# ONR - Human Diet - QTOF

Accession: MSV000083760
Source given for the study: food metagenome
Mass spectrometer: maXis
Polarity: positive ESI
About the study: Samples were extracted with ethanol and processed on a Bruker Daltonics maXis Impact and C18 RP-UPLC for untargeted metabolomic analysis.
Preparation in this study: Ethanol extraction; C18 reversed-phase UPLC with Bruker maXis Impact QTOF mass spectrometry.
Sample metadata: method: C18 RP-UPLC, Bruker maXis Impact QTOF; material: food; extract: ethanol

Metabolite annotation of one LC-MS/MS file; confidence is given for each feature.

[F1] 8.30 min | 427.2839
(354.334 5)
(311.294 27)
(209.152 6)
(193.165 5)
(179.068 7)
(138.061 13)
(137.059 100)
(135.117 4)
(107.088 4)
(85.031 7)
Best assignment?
No confident match or formula.

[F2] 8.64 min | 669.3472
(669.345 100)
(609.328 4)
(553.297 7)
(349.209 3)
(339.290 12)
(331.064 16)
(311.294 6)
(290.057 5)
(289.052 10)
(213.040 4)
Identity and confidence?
No confident match or formula.

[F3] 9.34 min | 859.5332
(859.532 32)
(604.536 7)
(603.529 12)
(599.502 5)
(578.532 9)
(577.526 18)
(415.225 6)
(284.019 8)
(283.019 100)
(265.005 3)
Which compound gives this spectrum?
Ion C43H81NaO13P+, likely [M+Na]+ of C43H81O13P; structure open. Confidence 0.97.
Peak formulas, by exact mass: m/z 859.532 C43H81NaO13P+ precursor; m/z 283.019 C6H13NaO9P+

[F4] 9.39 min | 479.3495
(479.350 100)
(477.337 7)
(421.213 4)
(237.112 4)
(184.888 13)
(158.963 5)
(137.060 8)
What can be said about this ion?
No annotation.

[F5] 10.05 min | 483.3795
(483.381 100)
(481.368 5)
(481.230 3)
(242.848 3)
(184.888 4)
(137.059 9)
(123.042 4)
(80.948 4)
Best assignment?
Unknown.

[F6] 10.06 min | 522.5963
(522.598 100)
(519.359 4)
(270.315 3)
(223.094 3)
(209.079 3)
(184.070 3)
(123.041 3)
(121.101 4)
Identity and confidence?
Not annotated.
